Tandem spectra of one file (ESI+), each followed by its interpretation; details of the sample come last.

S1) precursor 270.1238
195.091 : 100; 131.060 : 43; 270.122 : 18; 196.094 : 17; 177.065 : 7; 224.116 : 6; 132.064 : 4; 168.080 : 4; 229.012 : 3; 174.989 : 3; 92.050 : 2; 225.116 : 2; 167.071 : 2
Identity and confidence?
Ion C15H16N3O2+, likely [M+H]+ of C15H15N3O2; structure open. Retention 3.7 min.
Assigned peaks: m/z 270.122 C15H16N3O2+ precursor | m/z 224.116 C14H14N3+ (loss of CH2O2) | m/z 195.091 C13H11N2+ (loss of C2H5NO2) | m/z 177.065 C9H9N2O2+ (loss of C6H7N) | m/z 131.060 C8H7N2+
Chance of each structure for C15H15N3O2 [M+H]+: 2-(dianilinomethylideneamino)acetic acid, O=C(O)CN=C(Nc1ccccc1)Nc1ccccc1, p=0.43 | none of these, p=0.57

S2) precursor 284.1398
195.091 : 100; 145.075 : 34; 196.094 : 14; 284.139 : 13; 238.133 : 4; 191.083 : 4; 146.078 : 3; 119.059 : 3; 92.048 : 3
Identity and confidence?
Ion C16H18N3O2+, likely [M+H]+ of C16H17N3O2; structure open. Retention 4.0 min.
Assigned peaks: m/z 284.139 C16H18N3O2+ precursor | m/z 195.091 C13H11N2+ (loss of C3H7NO2) | m/z 145.075 C9H9N2+
Chance of each structure for C16H17N3O2 [M+H]+: CC(N=C(Nc1ccccc1)Nc1ccccc1)C(=O)O (in silico), p=0.20 | none of these, p=0.80

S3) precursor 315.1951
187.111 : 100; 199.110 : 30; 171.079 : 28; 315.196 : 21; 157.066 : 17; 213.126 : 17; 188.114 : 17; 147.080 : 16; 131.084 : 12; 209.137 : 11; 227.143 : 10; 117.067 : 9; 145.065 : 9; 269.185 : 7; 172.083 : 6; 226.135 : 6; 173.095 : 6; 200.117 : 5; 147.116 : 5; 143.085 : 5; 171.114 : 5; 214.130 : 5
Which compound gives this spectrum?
C20H26O3, seen as [M+H]+. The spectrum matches 1,4a-dimethyl-9-oxo-7-propan-2-yl-3,4,10,10a-tetrahydro-2H-phenanthrene-1-carboxylic acid, CC(C)c1ccc2c(c1)C(=O)CC1C(C)(C(=O)O)CCCC21C (MSI level 2). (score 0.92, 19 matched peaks). Retention 7.5 min.
Assigned peaks: m/z 315.196 C20H27O3+ precursor | m/z 227.143 C16H19O+ (loss of C4H8O2) | m/z 213.126 C15H17O+ | m/z 199.110 C14H15O+ | m/z 187.111 C13H15O+ | m/z 173.095 C12H13O+ | m/z 171.079 C12H11O+ | m/z 157.066 C11H9O+ | m/z 147.116 C11H15+ | m/z 147.080 C10H11O+ | m/z 145.065 C10H9O+ | m/z 143.085 C11H11+ | m/z 131.084 C10H11+

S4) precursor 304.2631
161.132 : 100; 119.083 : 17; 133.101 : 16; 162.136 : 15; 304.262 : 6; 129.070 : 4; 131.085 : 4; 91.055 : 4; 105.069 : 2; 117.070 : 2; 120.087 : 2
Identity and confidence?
Ion formula C20H34NO+; adduct and structure open. Retention 5.9 min.
Assigned peaks: m/z 304.262 C20H34NO+ precursor | m/z 161.132 C12H17+ | m/z 133.101 C10H13+ | m/z 129.070 C10H9+

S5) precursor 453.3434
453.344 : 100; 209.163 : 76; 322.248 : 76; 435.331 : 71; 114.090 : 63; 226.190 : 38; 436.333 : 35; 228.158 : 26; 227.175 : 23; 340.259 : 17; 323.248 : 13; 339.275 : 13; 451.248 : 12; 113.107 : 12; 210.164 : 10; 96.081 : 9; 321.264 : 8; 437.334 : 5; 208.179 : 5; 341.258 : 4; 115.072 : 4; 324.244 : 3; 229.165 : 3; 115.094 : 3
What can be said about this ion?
Ion formula C24H45N4O4+; adduct and structure open. Class: Lactams. Retention 3.8 min.
Assigned peaks: m/z 453.344 C24H45N4O4+ precursor | m/z 435.331 C24H43N4O3+ (loss of H2O) | m/z 340.259 C18H34N3O3+ | m/z 339.275 C18H35N4O2+ | m/z 324.244 C21H30N3+ | m/z 323.248 C22H31N2+ | m/z 322.248 C18H32N3O2+ | m/z 321.264 C18H33N4O+ | m/z 228.158 C12H22NO3+ | m/z 227.175 C12H23N2O2+ | m/z 226.190 C12H24N3O+ | m/z 209.163 C12H21N2O+ | m/z 208.179 C12H22N3+ | m/z 114.090 C6H12NO+ | m/z 113.107 C6H13N2+ | m/z 96.081 C6H10N+

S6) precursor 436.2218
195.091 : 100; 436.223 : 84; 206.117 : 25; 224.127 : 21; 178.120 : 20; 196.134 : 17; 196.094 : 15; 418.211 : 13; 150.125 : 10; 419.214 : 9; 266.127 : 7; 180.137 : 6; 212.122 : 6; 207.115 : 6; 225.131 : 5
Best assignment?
No confident match or formula. Retention 5.3 min.

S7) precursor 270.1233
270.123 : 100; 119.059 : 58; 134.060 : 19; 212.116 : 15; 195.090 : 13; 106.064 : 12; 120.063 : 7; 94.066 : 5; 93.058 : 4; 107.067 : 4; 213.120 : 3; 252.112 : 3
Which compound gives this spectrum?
Ion C15H16N3O2+, likely [M+H]+ of C15H15N3O2; structure open. Retention 2.7 min.
Assigned peaks: m/z 270.123 C15H16N3O2+ precursor | m/z 252.112 C15H14N3O+ (loss of H2O) | m/z 212.116 C13H14N3+ (loss of C2H2O2) | m/z 195.090 C13H11N2+ (loss of C2H5NO2) | m/z 134.060 C8H8NO+ | m/z 119.059 C7H7N2+ | m/z 106.064 C7H8N+ | m/z 94.066 C6H8N+

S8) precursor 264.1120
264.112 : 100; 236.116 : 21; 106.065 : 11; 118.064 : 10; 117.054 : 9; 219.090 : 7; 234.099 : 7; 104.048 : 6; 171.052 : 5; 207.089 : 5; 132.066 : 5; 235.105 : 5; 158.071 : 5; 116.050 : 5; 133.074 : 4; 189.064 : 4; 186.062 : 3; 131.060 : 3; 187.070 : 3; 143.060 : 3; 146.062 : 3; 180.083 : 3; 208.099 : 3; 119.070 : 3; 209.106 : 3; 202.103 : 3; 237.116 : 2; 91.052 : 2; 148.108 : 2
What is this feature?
Ion C16H14N3O+, likely [M+H]+ of C16H13N3O; structure open. Retention 5.0 min.
Assigned peaks: m/z 264.112 C16H14N3O+ precursor | m/z 236.116 C15H14N3+ (loss of CO) | m/z 219.090 C15H11N2+ (loss of CH3NO) | m/z 209.106 C14H13N2+ (loss of C2HNO) | m/z 207.089 C14H11N2+ (loss of C2H3NO) | m/z 158.071 C9H8N3+ | m/z 146.062 C9H8NO+ | m/z 143.060 C9H7N2+ | m/z 133.074 C8H9N2+ | m/z 131.060 C8H7N2+ | m/z 118.064 C8H8N+ | m/z 116.050 C8H6N+ | m/z 106.065 C7H8N+ | m/z 104.048 C7H6N+

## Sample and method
Species named by the depositors: Homo sapiens
MS platform: maXis
Material: child mattress dust
Health: no asthma
Data set: Mattress Dust
Tags: asthma
